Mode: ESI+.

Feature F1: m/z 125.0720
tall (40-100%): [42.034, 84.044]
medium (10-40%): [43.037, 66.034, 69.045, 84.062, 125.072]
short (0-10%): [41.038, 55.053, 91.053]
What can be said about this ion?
Composition C6H9N2O+; not identified further. Estimated probability 0.91. Eluted at 109.9 min.
Peaks:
  41.038 = C3H5+ loss of C3H4N2O
  42.034 = C2H4N+ loss of C4H5NO
  55.053 = C4H7+ loss of C2H2N2O
  66.034 = C4H4N+ loss of C2H5NO
  69.045 = C3H5N2+ loss of C3H4O
  84.044 = C4H6NO+ loss of C2H3N
  125.072 = precursor

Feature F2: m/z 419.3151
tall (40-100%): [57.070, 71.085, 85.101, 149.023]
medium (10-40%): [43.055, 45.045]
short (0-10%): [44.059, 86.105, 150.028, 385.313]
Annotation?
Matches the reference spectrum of Bis(3,5,5-trimethylhexyl) phthalate. Formula C26H42O4, ion [M+H]+, structure CC(CCOC(=O)c1ccccc1C(=O)OCCC(C)CC(C)(C)C)CC(C)(C)C. A positional isomer or stereoisomer could give the same spectrum. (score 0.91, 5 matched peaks). Eluted at 110.2 min.
Peaks:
  43.055 = C3H7+
  57.070 = C4H9+
  71.085 = C5H11+
  85.101 = C6H13+
  149.023 = C8H5O3+

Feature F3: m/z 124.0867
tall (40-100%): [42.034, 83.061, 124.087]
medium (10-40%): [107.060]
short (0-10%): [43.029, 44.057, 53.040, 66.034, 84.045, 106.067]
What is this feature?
Composition C6H10N3+; not identified further. Estimated probability 1.00. Eluted at 110.0 min.
Peaks:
  42.034 = C2H4N+ loss of C4H6N2
  83.061 = C4H7N2+ loss of C2H3N
  107.060 = C6H7N2+ loss of NH3
  124.087 = precursor

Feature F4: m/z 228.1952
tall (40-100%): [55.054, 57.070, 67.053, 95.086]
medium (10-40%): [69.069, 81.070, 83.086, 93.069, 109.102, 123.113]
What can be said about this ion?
Composition C13H26NO2+; not identified further. Estimated probability 1.00. Eluted at 110.4 min.
Peaks:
  55.054 = C4H7+ loss of C9H19NO2
  57.070 = C4H9+ loss of C9H17NO2
  67.053 = C5H7+ loss of C8H19NO2
  69.069 = C5H9+ loss of C8H17NO2
  81.070 = C6H9+ loss of C7H17NO2
  83.086 = C6H11+ loss of C7H15NO2
  93.069 = C7H9+ loss of C6H17NO2
  95.086 = C7H11+ loss of C6H15NO2
  109.102 = C8H13+ loss of C5H13NO2

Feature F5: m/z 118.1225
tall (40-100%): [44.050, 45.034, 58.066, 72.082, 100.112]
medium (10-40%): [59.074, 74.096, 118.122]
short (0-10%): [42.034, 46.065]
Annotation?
Level 2: N,N-Diethylethanolamine | C6H15NO | [M+H]+ | CCN(CC)CCO. Compound class: Organic nitrogen compounds > Organonitrogen compounds. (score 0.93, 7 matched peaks). Eluted at 110.8 min.
Peaks:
  44.050 = C2H6N+ loss of C4H10O
  45.034 = C2H5O+ loss of C4H11N
  46.065 = C2H8N+ loss of C4H8O
  58.066 = C3H8N+ loss of C3H8O
  72.082 = C4H10N+ loss of C2H6O
  74.096 = C4H12N+ loss of C2H4O
  100.112 = C6H14N+ loss of H2O
  118.122 = precursor

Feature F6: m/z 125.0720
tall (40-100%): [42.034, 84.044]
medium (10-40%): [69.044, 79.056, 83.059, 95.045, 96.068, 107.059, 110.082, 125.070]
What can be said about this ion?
Composition C6H9N2O+; not identified further. Estimated probability 0.91. Eluted at 111.0 min.
Peaks:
  42.034 = C2H4N+ loss of C4H5NO
  69.044 = C3H5N2+ loss of C3H4O
  84.044 = C4H6NO+ loss of C2H3N
  125.070 = precursor

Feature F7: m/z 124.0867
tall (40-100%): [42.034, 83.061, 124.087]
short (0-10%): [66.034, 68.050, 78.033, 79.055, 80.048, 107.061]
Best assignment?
Composition C6H10N3+; not identified further. Estimated probability 1.00. Eluted at 110.6 min.
Peaks:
  42.034 = C2H4N+ loss of C4H6N2
  66.034 = C4H4N+ loss of C2H6N2
  68.050 = C4H6N+ loss of C2H4N2
  80.048 = C5H6N+ loss of CH4N2
  83.061 = C4H7N2+ loss of C2H3N
  107.061 = C6H7N2+ loss of NH3
  124.087 = precursor

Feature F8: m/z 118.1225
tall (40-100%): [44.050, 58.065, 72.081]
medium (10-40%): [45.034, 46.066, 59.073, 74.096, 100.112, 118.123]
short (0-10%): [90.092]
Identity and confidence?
C6H15NO, seen as [M+H]+. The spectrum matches N,N-Diethylethanolamine, CCN(CC)CCO (MSI level 2). Regioisomers cannot be ruled out by MS2. Class: Organic nitrogen compounds / Organonitrogen compounds. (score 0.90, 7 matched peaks). Eluted at 110.3 min.
Peaks:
  44.050 = C2H6N+ loss of C4H10O
  45.034 = C2H5O+ loss of C4H11N
  46.066 = C2H8N+ loss of C4H8O
  58.065 = C3H8N+ loss of C3H8O
  72.081 = C4H10N+ loss of C2H6O
  74.096 = C4H12N+ loss of C2H4O
  100.112 = C6H14N+ loss of H2O
  118.123 = precursor

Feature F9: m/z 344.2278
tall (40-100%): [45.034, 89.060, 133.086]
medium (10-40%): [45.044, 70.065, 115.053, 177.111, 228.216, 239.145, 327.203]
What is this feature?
heptaethylene glycol, OCCOCCOCCOCCOCCOCCOCCO; C14H30O8, [M+NH4]+. No standard was run. Likely class: Organooxygen compounds. Estimated probability 0.93. Eluted at 110.7 min.
Peaks:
  45.034 = C2H5O+
  89.060 = C4H9O2+ from *CCOCCO
  115.053 = C9H7+
  133.086 = C6H13O3+ from *CCOCCOCCO
  177.111 = C8H17O4+ from *CCOCCOCCOCCO
  327.203 = C14H31O8+ loss of NH3
Ranked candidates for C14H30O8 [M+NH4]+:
  heptaethylene glycol, OCCOCCOCCOCCOCCOCCOCCO 0.93
  other 0.07

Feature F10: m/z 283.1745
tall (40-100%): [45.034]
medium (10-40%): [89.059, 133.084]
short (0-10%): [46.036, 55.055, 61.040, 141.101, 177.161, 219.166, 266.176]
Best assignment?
[M+H]+ of C12H26O7: Hexaethylene glycol, OCCOCCOCCOCCOCCOCCO, or an isomer much like it. Likely class: Organooxygen compounds. Estimated probability 0.92. Eluted at 110.4 min.
Peaks:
  45.034 = C2H5O+
  55.055 = C4H7+
  89.059 = C4H9O2+ loss of C8H18O5
Ranked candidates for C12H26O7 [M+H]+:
  Hexaethylene glycol, OCCOCCOCCOCCOCCOCCO 0.47
  other 0.53

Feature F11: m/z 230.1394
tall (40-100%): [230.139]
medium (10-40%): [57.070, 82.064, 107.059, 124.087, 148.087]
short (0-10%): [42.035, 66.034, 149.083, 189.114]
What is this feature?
Composition C12H16N5+; not identified further. Likely class: Diazines. Estimated probability 0.94. Eluted at 110.7 min.
Peaks:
  57.070 = C4H9+ loss of C8H7N5
  66.034 = C4H4N+ loss of C8H12N4
  82.064 = C5H8N+ loss of C7H8N4
  124.087 = C6H10N3+ loss of C6H6N2
  148.087 = C8H10N3+ loss of C4H6N2
  149.083 = C7H9N4+ loss of C5H7N
  189.114 = C10H13N4+ loss of C2H3N
  230.139 = precursor

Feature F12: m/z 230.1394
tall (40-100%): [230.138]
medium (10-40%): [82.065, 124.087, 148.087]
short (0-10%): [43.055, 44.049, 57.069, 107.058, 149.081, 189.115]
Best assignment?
Composition C12H16N5+; not identified further. Likely class: Diazines. Estimated probability 0.94. Eluted at 110.7 min.
Peaks:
  43.055 = C3H7+ loss of C9H9N5
  44.049 = C2H6N+ loss of C10H10N4
  57.069 = C4H9+ loss of C8H7N5
  82.065 = C5H8N+ loss of C7H8N4
  124.087 = C6H10N3+ loss of C6H6N2
  148.087 = C8H10N3+ loss of C4H6N2
  189.115 = C10H13N4+ loss of C2H3N
  230.138 = precursor

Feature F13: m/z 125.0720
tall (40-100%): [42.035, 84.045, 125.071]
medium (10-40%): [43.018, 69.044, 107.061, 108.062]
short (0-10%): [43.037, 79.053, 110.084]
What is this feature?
Composition C6H9N2O+; not identified further. Estimated probability 0.91. Eluted at 109.9 min.
Peaks:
  42.035 = C2H4N+ loss of C4H5NO
  43.018 = C2H3O+ loss of C4H6N2
  69.044 = C3H5N2+ loss of C3H4O
  84.045 = C4H6NO+ loss of C2H3N
  107.061 = C6H7N2+ loss of H2O
  125.071 = precursor

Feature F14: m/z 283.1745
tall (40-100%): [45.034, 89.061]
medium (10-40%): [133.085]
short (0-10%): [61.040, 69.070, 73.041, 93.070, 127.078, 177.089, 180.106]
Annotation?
[M+H]+ of C12H26O7: Hexaethylene glycol, OCCOCCOCCOCCOCCOCCO, or an isomer much like it. Likely class: Organooxygen compounds. Estimated probability 0.95. Eluted at 111.0 min.
Peaks:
  45.034 = C2H5O+
  89.061 = C4H9O2+ loss of C8H18O5
  93.070 = C7H9+ loss of C5H18O7
  133.085 = C6H13O3+ loss of C6H14O4
Ranked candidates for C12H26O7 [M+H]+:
  Hexaethylene glycol, OCCOCCOCCOCCOCCOCCO 0.48
  other 0.52

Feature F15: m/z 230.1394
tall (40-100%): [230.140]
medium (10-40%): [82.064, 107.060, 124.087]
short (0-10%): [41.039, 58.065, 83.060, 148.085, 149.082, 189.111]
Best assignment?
Composition C12H16N5+; not identified further. Likely class: Diazines. Estimated probability 0.94. Eluted at 110.2 min.
Peaks:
  41.039 = C3H5+ loss of C9H11N5
  58.065 = C3H8N+ loss of C9H8N4
  82.064 = C5H8N+ loss of C7H8N4
  83.060 = C4H7N2+ loss of C8H9N3
  107.060 = C6H7N2+ loss of C6H9N3
  124.087 = C6H10N3+ loss of C6H6N2
  149.082 = C7H9N4+ loss of C5H7N
  230.140 = precursor

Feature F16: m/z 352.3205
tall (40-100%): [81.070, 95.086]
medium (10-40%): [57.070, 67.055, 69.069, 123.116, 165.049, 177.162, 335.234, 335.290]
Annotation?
Composition C22H42NO2+; not identified further. Estimated probability 0.99. Eluted at 111.2 min.
Peaks:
  57.070 = C4H9+
  67.055 = C5H7+
  69.069 = C5H9+
  81.070 = C6H9+
  95.086 = C7H11+
  123.116 = C9H15+

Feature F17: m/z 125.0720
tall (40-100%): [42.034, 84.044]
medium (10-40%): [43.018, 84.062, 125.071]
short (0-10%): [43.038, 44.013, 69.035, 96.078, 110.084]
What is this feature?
Composition C6H9N2O+; not identified further. Estimated probability 0.91. Eluted at 110.2 min.
Peaks:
  42.034 = C2H4N+ loss of C4H5NO
  43.018 = C2H3O+ loss of C4H6N2
  44.013 = CH2NO+ loss of C5H7N
  84.044 = C4H6NO+ loss of C2H3N
  125.071 = precursor

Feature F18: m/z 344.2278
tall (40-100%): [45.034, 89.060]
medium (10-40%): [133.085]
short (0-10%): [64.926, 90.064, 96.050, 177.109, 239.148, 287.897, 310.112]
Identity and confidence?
heptaethylene glycol, OCCOCCOCCOCCOCCOCCOCCO; C14H30O8, [M+NH4]+. No standard was run. Likely class: Organooxygen compounds. Estimated probability 0.93. Eluted at 109.8 min.
Peaks:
  45.034 = C2H5O+
  89.060 = C4H9O2+ from *CCOCCO
  133.085 = C6H13O3+ from *CCOCCOCCO
  239.148 = C10H23O6+ from *OCCOCCOCCOCCOCCO
Ranked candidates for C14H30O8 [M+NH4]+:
  heptaethylene glycol, OCCOCCOCCOCCOCCOCCOCCO 0.93
  other 0.07

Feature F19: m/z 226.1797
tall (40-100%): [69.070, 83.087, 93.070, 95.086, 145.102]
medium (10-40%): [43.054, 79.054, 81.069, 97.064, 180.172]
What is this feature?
Composition C13H24NO2+; not identified further. Estimated probability 1.00. Eluted at 110.9 min.
Peaks:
  43.054 = C3H7+ loss of C10H17NO2
  69.070 = C5H9+ loss of C8H15NO2
  79.054 = C6H7+ loss of C7H17NO2
  81.069 = C6H9+ loss of C7H15NO2
  93.070 = C7H9+ loss of C6H15NO2
  95.086 = C7H11+ loss of C6H13NO2
  97.064 = C6H9O+ loss of C7H15NO
  145.102 = C11H13+ loss of C2H11NO2

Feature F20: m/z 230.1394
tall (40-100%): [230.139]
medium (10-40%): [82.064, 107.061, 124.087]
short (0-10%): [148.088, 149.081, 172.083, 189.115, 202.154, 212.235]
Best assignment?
Composition C12H16N5+; not identified further. Likely class: Diazines. Estimated probability 0.94. Eluted at 110.2 min.
Peaks:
  82.064 = C5H8N+ loss of C7H8N4
  107.061 = C6H7N2+ loss of C6H9N3
  124.087 = C6H10N3+ loss of C6H6N2
  148.088 = C8H10N3+ loss of C4H6N2
  149.081 = C7H9N4+ loss of C5H7N
  189.115 = C10H13N4+ loss of C2H3N
  230.139 = precursor

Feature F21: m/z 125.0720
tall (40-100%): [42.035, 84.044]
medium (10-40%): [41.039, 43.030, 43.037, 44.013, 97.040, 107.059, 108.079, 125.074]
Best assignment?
Composition C6H9N2O+; not identified further. Estimated probability 0.91. Eluted at 111.0 min.
Peaks:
  41.039 = C3H5+ loss of C3H4N2O
  42.035 = C2H4N+ loss of C4H5NO
  44.013 = CH2NO+ loss of C5H7N
  84.044 = C4H6NO+ loss of C2H3N
  97.040 = C4H5N2O+ loss of C2H4

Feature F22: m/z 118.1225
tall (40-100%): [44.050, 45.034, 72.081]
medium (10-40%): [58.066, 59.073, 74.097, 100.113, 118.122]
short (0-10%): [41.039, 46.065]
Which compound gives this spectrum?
Level 2: N,N-Diethylethanolamine | C6H15NO | [M+H]+ | OCCN(CC)CC. Class: Organic nitrogen compounds > Organonitrogen compounds. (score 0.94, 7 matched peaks). Eluted at 110.3 min.
Peaks:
  44.050 = C2H6N+ loss of C4H10O
  45.034 = C2H5O+ loss of C4H11N
  46.065 = C2H8N+ loss of C4H8O
  58.066 = C3H8N+ loss of C3H8O
  72.081 = C4H10N+ loss of C2H6O
  74.097 = C4H12N+ loss of C2H4O
  100.113 = C6H14N+ loss of H2O
  118.122 = precursor

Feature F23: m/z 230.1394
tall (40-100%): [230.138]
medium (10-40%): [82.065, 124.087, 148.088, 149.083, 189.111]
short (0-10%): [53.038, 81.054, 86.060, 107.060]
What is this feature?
Composition C12H16N5+; not identified further. Likely class: Diazines. Estimated probability 0.94. Eluted at 111.3 min.
Peaks:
  53.038 = C4H5+ loss of C8H11N5
  82.065 = C5H8N+ loss of C7H8N4
  107.060 = C6H7N2+ loss of C6H9N3
  124.087 = C6H10N3+ loss of C6H6N2
  148.088 = C8H10N3+ loss of C4H6N2
  149.083 = C7H9N4+ loss of C5H7N
  230.138 = precursor

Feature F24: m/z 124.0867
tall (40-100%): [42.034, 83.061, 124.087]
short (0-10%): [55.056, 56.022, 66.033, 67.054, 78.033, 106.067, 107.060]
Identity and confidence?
Composition C6H10N3+; not identified further. Estimated probability 1.00. Eluted at 110.5 min.
Peaks:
  42.034 = C2H4N+ loss of C4H6N2
  83.061 = C4H7N2+ loss of C2H3N
  107.060 = C6H7N2+ loss of NH3
  124.087 = precursor

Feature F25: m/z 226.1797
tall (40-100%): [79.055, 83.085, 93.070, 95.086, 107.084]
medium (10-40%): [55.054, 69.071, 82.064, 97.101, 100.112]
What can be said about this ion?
Ion C13H24NO2+, likely [M+H]+ of C13H23NO2; structure open. Estimated probability 0.84. Eluted at 110.9 min.
Peaks:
  55.054 = C4H7+ loss of C9H17NO2
  69.071 = C5H9+ loss of C8H15NO2
  79.055 = C6H7+ loss of C7H17NO2
  82.064 = C5H8N+ loss of C8H16O2
  83.085 = C6H11+ loss of C7H13NO2
  93.070 = C7H9+ loss of C6H15NO2
  95.086 = C7H11+ loss of C6H13NO2
  97.101 = C7H13+ loss of C6H11NO2
  100.112 = C6H14N+ loss of C7H10O2
  107.084 = C8H11+ loss of C5H13NO2

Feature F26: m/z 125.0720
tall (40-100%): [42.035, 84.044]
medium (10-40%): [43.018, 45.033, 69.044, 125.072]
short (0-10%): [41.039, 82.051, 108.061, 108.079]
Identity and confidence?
Composition C6H9N2O+; not identified further. Estimated probability 0.91. Eluted at 110.4 min.
Peaks:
  41.039 = C3H5+ loss of C3H4N2O
  42.035 = C2H4N+ loss of C4H5NO
  43.018 = C2H3O+ loss of C4H6N2
  45.033 = C2H5O+ loss of C4H4N2
  69.044 = C3H5N2+ loss of C3H4O
  84.044 = C4H6NO+ loss of C2H3N
  125.072 = precursor

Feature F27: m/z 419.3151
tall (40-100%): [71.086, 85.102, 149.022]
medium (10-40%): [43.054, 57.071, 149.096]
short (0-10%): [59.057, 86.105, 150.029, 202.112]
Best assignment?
[M+H]+, C26H42O4, CC(CCOC(=O)c1ccccc1C(=O)OCCC(C)CC(C)(C)C)CC(C)(C)C, Bis(3,5,5-trimethylhexyl) phthalate [level 2] Alternative with the same formula: Maxacalcitol (C=C1C(=CC=C2CCCC3(C)C2CCC3C(C)OCCC(C)(C)O)CC(O)CC1O). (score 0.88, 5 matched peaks). Eluted at 110.8 min.
Peaks:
  43.054 = C3H7+
  57.071 = C4H9+
  71.086 = C5H11+
  85.102 = C6H13+

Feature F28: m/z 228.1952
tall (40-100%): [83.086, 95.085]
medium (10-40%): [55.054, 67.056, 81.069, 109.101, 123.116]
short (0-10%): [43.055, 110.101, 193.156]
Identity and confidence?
Composition C13H26NO2+; not identified further. Estimated probability 1.00. Eluted at 110.9 min.
Peaks:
  43.055 = C3H7+ loss of C10H19NO2
  55.054 = C4H7+ loss of C9H19NO2
  81.069 = C6H9+ loss of C7H17NO2
  83.086 = C6H11+ loss of C7H15NO2
  95.085 = C7H11+ loss of C6H15NO2
  109.101 = C8H13+ loss of C5H13NO2
  123.116 = C9H15+ loss of C4H11NO2

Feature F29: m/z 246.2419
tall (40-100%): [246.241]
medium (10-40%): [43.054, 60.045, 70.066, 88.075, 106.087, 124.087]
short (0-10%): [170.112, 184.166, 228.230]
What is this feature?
Composition C14H32NO2+; not identified further. Estimated probability 1.00. Eluted at 110.9 min.
Peaks:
  43.054 = C3H7+
  246.241 = precursor

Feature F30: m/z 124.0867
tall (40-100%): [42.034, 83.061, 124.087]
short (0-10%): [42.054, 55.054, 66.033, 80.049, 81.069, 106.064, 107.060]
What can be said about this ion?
Composition C6H10N3+; not identified further. Estimated probability 1.00. Eluted at 110.0 min.
Peaks:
  42.034 = C2H4N+ loss of C4H6N2
  66.033 = C4H4N+ loss of C2H6N2
  83.061 = C4H7N2+ loss of C2H3N
  107.060 = C6H7N2+ loss of NH3
  124.087 = precursor

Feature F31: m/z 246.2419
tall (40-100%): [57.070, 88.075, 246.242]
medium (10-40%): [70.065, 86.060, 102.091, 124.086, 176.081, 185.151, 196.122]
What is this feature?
Composition C14H32NO2+; not identified further. Estimated probability 1.00. Eluted at 110.0 min.
Peaks:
  57.070 = C4H9+ loss of C10H23NO2
  246.242 = precursor

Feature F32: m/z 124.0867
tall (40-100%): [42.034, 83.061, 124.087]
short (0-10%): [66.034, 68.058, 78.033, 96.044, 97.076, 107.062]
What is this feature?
Composition C6H10N3+; not identified further. Estimated probability 0.98. Eluted at 111.1 min.
Peaks:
  42.034 = C2H4N+ loss of C4H6N2
  66.034 = C4H4N+ loss of C2H6N2
  78.033 = C5H4N+ loss of CH6N2
  83.061 = C4H7N2+ loss of C2H3N
  124.087 = precursor

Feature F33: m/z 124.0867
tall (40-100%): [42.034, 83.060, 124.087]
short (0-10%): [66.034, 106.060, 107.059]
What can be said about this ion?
Composition C6H10N3+; not identified further. Estimated probability 1.00. Eluted at 111.1 min.
Peaks:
  42.034 = C2H4N+ loss of C4H6N2
  66.034 = C4H4N+ loss of C2H6N2
  83.060 = C4H7N2+ loss of C2H3N
  107.059 = C6H7N2+ loss of NH3
  124.087 = precursor

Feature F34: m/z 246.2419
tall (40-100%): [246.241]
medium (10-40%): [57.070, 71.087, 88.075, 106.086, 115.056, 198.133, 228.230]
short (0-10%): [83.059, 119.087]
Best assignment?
Ion C14H32NO2+, likely [M+H]+ of C14H31NO2; structure open. Estimated probability 0.98. Eluted at 109.9 min.
Peaks:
  57.070 = C4H9+ loss of C10H23NO2
  71.087 = C5H11+ loss of C9H21NO2
  88.075 = C4H10NO+ loss of C10H22O
  106.086 = C4H12NO2+ loss of C10H20
  246.241 = precursor
Ranked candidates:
  2-[decyl(2-hydroxyethyl)amino]ethanol, CCCCCCCCCCN(CCO)CCO as [M+H]+ 0.43
  Myristic acid, CCCCCCCCCCCCCC(=O)O as [M+NH4]+ 0.06
  other 0.51

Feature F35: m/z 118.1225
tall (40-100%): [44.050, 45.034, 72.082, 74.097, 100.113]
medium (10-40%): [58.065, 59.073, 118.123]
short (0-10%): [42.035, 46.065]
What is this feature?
[M+H]+ of N,N-Diethylethanolamine (C6H15NO); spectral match. C(C)N(CC)CCO Stereochemistry is not determined. Compound class: Organic nitrogen compounds / Organonitrogen compounds. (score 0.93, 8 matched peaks). Eluted at 110.9 min.
Peaks:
  44.050 = C2H6N+ loss of C4H10O
  45.034 = C2H5O+ loss of C4H11N
  46.065 = C2H8N+ loss of C4H8O
  58.065 = C3H8N+ loss of C3H8O
  72.082 = C4H10N+ loss of C2H6O
  74.097 = C4H12N+ loss of C2H4O
  100.113 = C6H14N+ loss of H2O
  118.123 = precursor

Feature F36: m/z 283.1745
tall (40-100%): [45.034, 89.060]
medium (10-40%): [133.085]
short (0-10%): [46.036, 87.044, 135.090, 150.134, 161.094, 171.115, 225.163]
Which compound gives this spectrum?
[M+H]+ of C12H26O7: Hexaethylene glycol, OCCOCCOCCOCCOCCOCCO, or an isomer much like it. Likely class: Organooxygen compounds. Estimated probability 0.93. Eluted at 111.0 min.
Peaks:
  45.034 = C2H5O+
  89.060 = C4H9O2+ loss of C8H18O5
  133.085 = C6H13O3+ loss of C6H14O4
Ranked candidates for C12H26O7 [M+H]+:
  Hexaethylene glycol, OCCOCCOCCOCCOCCOCCO 0.47
  other 0.53

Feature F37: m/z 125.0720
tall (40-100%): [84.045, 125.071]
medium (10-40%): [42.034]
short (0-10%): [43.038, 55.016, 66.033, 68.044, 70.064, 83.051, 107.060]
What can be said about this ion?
Composition C6H9N2O+; not identified further. Estimated probability 0.91. Eluted at 110.8 min.
Peaks:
  42.034 = C2H4N+ loss of C4H5NO
  66.033 = C4H4N+ loss of C2H5NO
  70.064 = C4H8N+ loss of C2HNO
  84.045 = C4H6NO+ loss of C2H3N
  107.060 = C6H7N2+ loss of H2O
  125.071 = precursor

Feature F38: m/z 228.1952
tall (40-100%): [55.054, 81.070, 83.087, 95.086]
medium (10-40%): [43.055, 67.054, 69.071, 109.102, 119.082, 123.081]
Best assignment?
Composition C13H26NO2+; not identified further. Estimated probability 1.00. Eluted at 110.3 min.
Peaks:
  43.055 = C3H7+ loss of C10H19NO2
  55.054 = C4H7+ loss of C9H19NO2
  67.054 = C5H7+ loss of C8H19NO2
  69.071 = C5H9+ loss of C8H17NO2
  81.070 = C6H9+ loss of C7H17NO2
  95.086 = C7H11+ loss of C6H15NO2
  109.102 = C8H13+ loss of C5H13NO2
  123.081 = C8H11O+ loss of C5H15NO

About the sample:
Species: Homo sapiens
Acquired on: 6545 Q-TOF LC/MS
Dose: 20 uL injection
Data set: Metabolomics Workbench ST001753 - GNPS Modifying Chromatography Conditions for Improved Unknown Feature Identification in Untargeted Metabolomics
